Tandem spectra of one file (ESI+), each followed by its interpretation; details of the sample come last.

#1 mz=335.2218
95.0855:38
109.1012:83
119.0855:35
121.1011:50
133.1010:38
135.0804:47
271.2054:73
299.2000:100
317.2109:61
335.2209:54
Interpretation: Composition C20H31O4+; not identified further. It comes off at 9.5 min.
Assigned peaks: 95.0855 C7H11+ | 109.1012 C8H13+ | 119.0855 C9H11+ | 271.2054 C19H27O+ (loss of CH2O2 + H2O) | 299.2000 C20H27O2+ (loss of 2 H2O) | 317.2109 C20H29O3+ (loss of H2O) | 335.2209 C20H31O4+ (precursor)

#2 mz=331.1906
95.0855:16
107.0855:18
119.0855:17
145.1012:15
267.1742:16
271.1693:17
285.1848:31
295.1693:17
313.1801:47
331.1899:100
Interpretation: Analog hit: 7-hydroxy-1,4a-dimethyl-9-oxo-7-propan-2-yl-2,3,4,4b,5,6,10,10a-octahydrophenanthrene-1-carboxylic acid | CC(C)C1(O)C=C2C(=O)CC3C(C)(C(=O)O)CCCC3(C)C2CC1 | [M+H-H2O]+ | delta +13.9793 | +O -H2. That gives C20H27O4+. Treat the relationship as a lead only. It comes off at 9.5 min.
Assigned peaks: 95.0855 C7H11+ | 107.0855 C8H11+ | 119.0855 C9H11+ | 145.1012 C11H13+ | 267.1742 C19H23O+ (loss of CH2O2 + H2O) | 285.1848 C19H25O2+ (loss of CH2O2) | 313.1801 C20H25O3+ (loss of H2O) | 331.1899 C20H27O4+ (precursor)

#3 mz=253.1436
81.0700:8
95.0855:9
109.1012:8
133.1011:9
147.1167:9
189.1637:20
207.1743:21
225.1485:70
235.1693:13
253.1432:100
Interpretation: Composition C14H21O4+; not identified further. It comes off at 9.5 min.
Assigned peaks: 81.0700 C6H9+ | 95.0855 C7H11+ | 109.1012 C8H13+ | 147.1167 C11H15+ | 225.1485 C13H21O3+ (loss of CO) | 253.1432 C14H21O4+ (precursor)

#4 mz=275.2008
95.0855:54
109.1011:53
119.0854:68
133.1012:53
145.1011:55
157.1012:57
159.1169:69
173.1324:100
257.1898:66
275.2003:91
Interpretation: Composition C18H27O2+; not identified further. Class: Prenol lipids. It comes off at 9.5 min.
Assigned peaks: 95.0855 C7H11+ | 109.1011 C8H13+ | 119.0854 C9H11+ | 145.1011 C11H13+ | 157.1012 C12H13+ | 159.1169 C12H15+ | 173.1324 C13H17+ | 257.1898 C18H25O+ (loss of H2O) | 275.2003 C18H27O2+ (precursor)

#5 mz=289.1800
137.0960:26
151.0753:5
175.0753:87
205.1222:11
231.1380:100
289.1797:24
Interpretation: Composition C18H25O3+; not identified further. It comes off at 9.5 min.
Assigned peaks: 137.0960 C9H13O+ | 151.0753 C9H11O2+ | 175.0753 C11H11O2+ | 205.1222 C13H17O2+ (loss of C5H8O) | 231.1380 C15H19O2+ (loss of C3H6O) | 289.1797 C18H25O3+ (precursor)

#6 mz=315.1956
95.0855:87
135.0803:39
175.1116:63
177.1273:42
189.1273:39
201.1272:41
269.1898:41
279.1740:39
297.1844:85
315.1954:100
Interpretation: Composition C20H27O3+; not identified further. It comes off at 9.6 min.
Assigned peaks: 95.0855 C7H11+ | 175.1116 C12H15O+ | 177.1273 C12H17O+ | 189.1273 C13H17O+ | 201.1272 C14H17O+ | 269.1898 C19H25O+ (loss of CH2O2) | 279.1740 C20H23O+ (loss of 2 H2O) | 297.1844 C20H25O2+ (loss of H2O) | 315.1954 C20H27O3+ (precursor)

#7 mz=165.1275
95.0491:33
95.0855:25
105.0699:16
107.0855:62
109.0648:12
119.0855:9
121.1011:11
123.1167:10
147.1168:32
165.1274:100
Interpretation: Composition C11H17O+; not identified further. It comes off at 9.7 min.
Assigned peaks: 95.0491 C6H7O+ (loss of C5H10) | 95.0855 C7H11+ (loss of C4H6O) | 105.0699 C8H9+ (loss of C3H8O) | 107.0855 C8H11+ (loss of C3H6O) | 109.0648 C7H9O+ (loss of C4H8) | 119.0855 C9H11+ (loss of C2H6O) | 123.1167 C9H15+ (loss of C2H2O) | 147.1168 C11H15+ (loss of H2O) | 165.1274 C11H17O+ (precursor)

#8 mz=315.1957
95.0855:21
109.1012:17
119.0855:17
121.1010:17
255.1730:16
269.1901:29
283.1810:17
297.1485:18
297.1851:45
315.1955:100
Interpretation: Composition C20H27O3+; not identified further. It comes off at 9.7 min.
Assigned peaks: 95.0855 C7H11+ | 109.1012 C8H13+ | 119.0855 C9H11+ | 269.1901 C19H25O+ (loss of CH2O2) | 297.1851 C20H25O2+ (loss of H2O) | 315.1955 C20H27O3+ (precursor)

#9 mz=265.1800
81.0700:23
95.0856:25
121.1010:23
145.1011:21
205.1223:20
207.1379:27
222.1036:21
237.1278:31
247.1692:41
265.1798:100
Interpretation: Composition C16H25O3+; not identified further. It comes off at 9.7 min.
Assigned peaks: 81.0700 C6H9+ | 95.0856 C7H11+ | 145.1011 C11H13+ | 205.1223 C13H17O2+ (loss of C3H8O) | 207.1379 C13H19O2+ (loss of C3H6O) | 247.1692 C16H23O2+ (loss of H2O) | 265.1798 C16H25O3+ (precursor)

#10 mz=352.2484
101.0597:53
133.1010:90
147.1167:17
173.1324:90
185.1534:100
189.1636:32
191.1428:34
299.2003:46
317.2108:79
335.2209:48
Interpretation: Ion C20H34NO4+, likely [M+NH4]+ of C20H30O4; structure open. It comes off at 9.7 min.
Assigned peaks: 101.0597 C5H9O2+ | 147.1167 C11H15+ | 173.1324 C13H17+ | 185.1534 C11H21O2+ | 189.1636 C14H21+ | 191.1428 C13H19O+ | 299.2003 C20H27O2+ (loss of 2 H2O + NH3) | 317.2108 C20H29O3+ (loss of H2O + NH3) | 335.2209 C20H31O4+ (loss of NH3)

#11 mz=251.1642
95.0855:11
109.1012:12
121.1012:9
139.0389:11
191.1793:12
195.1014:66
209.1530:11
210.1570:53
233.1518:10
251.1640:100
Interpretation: Ion C15H23O3+, likely [M+H]+ of C15H22O3; structure open. It comes off at 9.8 min.
Assigned peaks: 95.0855 C7H11+ | 109.1012 C8H13+ | 139.0389 C7H7O3+ | 195.1014 C11H15O3+ (loss of C4H8) | 209.1530 C13H21O2+ (loss of C2H2O) | 251.1640 C15H23O3+ (precursor)

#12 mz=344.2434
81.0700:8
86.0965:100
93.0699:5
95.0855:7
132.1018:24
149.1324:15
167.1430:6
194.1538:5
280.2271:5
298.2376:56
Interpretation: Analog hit: 3-hydroxydecanoyl leucine | CCCCCCCC(O)CC(=O)NC(CC(C)C)C(=O)O | [M+H]+ | delta +42.0106 | +C2H2O. Likely C18H33NO5, observed as [M+H]+. The scaffold is a hypothesis. It comes off at 9.8 min.
Assigned peaks: 81.0700 C6H9+ | 86.0965 C5H12N+ | 93.0699 C7H9+ | 95.0855 C7H11+ | 132.1018 C6H14NO2+ | 280.2271 C17H30NO2+ (loss of CH2O2 + H2O) | 298.2376 C17H32NO3+ (loss of CH2O2)

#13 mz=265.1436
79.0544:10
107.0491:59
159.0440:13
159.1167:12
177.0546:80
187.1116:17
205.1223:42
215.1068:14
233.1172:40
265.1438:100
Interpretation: Composition C15H21O4+; not identified further. It comes off at 9.8 min.
Assigned peaks: 79.0544 C6H7+ | 107.0491 C7H7O+ | 159.1167 C12H15+ | 177.0546 C10H9O3+ (loss of C5H12O) | 187.1116 C13H15O+ (loss of C2H6O3) | 205.1223 C13H17O2+ (loss of C2H4O2) | 215.1068 C14H15O2+ (loss of CH6O2) | 233.1172 C14H17O3+ (loss of CH4O) | 265.1438 C15H21O4+ (precursor)

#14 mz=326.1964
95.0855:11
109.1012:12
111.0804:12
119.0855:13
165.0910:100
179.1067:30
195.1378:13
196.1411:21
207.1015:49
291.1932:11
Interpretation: Composition C17H28NO5+; not identified further. It comes off at 9.9 min.
Assigned peaks: 95.0855 C7H11+ | 109.1012 C8H13+ | 111.0804 C7H11O+ | 119.0855 C9H11+ | 165.0910 C10H13O2+ | 179.1067 C11H15O2+ | 195.1378 C12H19O2+ | 207.1015 C12H15O3+

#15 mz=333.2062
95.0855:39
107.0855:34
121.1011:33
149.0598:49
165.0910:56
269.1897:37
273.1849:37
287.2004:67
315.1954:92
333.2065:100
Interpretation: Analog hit: 3,8,12,16-tetramethyl-7,18-dioxatricyclo[13.3.0.06,8]octadeca-2,11,15-trien-17-one | CC1=CCCC2(C)OC2CCC(C)=CC2OC(=O)C(C)=C2CC1 | [M+H]+ | delta +15.9949 | +O. Ion C20H29O4+, neutral C20H28O4. The link is tentative. It comes off at 9.9 min.
Assigned peaks: 95.0855 C7H11+ | 107.0855 C8H11+ | 165.0910 C10H13O2+ | 269.1897 C19H25O+ (loss of CH2O2 + H2O) | 273.1849 C18H25O2+ (loss of C2H4O2) | 287.2004 C19H27O2+ (loss of CH2O2) | 315.1954 C20H27O3+ (loss of H2O) | 333.2065 C20H29O4+ (precursor)

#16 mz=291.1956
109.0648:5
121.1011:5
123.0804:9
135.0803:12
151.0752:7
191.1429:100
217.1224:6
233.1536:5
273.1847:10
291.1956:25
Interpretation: Composition C18H27O3+; not identified further. It comes off at 9.9 min.
Assigned peaks: 109.0648 C7H9O+ | 151.0752 C9H11O2+ | 191.1429 C13H19O+ | 217.1224 C14H17O2+ (loss of C4H10O) | 233.1536 C15H21O2+ (loss of C3H6O) | 273.1847 C18H25O2+ (loss of H2O) | 291.1956 C18H27O3+ (precursor)

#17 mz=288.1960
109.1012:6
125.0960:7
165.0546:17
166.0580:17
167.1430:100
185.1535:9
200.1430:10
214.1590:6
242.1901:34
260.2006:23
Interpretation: Composition C18H26NO2+; not identified further. It comes off at 9.9 min.
Assigned peaks: 109.1012 C8H13+ | 125.0960 C8H13O+ | 167.1430 C11H19O+ | 185.1535 C11H21O2+ | 200.1430 C14H18N+ (loss of C4H8O2) | 214.1590 C15H20N+ (loss of C3H6O2) | 242.1901 C17H24N+ (loss of CH2O2) | 260.2006 C17H26NO+ (loss of CO)

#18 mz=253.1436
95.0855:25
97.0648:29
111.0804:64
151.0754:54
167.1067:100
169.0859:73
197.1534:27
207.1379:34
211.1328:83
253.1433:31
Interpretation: Composition C14H21O4+; not identified further. It comes off at 10.0 min.
Assigned peaks: 95.0855 C7H11+ | 97.0648 C6H9O+ | 111.0804 C7H11O+ | 151.0754 C9H11O2+ | 167.1067 C10H15O2+ (loss of C4H6O2) | 169.0859 C9H13O3+ (loss of C5H8O) | 197.1534 C12H21O2+ (loss of C2O2) | 207.1379 C13H19O2+ (loss of CH2O2) | 211.1328 C12H19O3+ (loss of C2H2O) | 253.1433 C14H21O4+ (precursor)

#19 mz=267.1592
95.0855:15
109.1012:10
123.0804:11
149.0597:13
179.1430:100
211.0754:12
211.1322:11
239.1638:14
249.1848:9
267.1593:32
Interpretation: Composition C15H23O4+; not identified further. It comes off at 10.0 min.
Assigned peaks: 95.0855 C7H11+ | 109.1012 C8H13+ | 149.0597 C9H9O2+ | 179.1430 C12H19O+ (loss of C3H4O3) | 211.1322 C12H19O3+ (loss of C3H4O) | 239.1638 C14H23O3+ (loss of CO) | 267.1593 C15H23O4+ (precursor)

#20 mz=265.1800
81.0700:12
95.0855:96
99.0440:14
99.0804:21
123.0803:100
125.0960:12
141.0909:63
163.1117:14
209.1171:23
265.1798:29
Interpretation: Composition C16H25O3+; not identified further. It comes off at 10.0 min.
Assigned peaks: 81.0700 C6H9+ | 95.0855 C7H11+ | 99.0440 C5H7O2+ | 99.0804 C6H11O+ | 125.0960 C8H13O+ | 141.0909 C8H13O2+ | 163.1117 C11H15O+ | 209.1171 C12H17O3+ (loss of C4H8) | 265.1798 C16H25O3+ (precursor)

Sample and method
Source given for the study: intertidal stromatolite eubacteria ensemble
Instrument: Q Exactive
Extract: methanol (100%)
Method: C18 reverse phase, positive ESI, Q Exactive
Material: pool water (dissolved organic matter)
Site: S4
Setting: stromatolite barrage pool
Project: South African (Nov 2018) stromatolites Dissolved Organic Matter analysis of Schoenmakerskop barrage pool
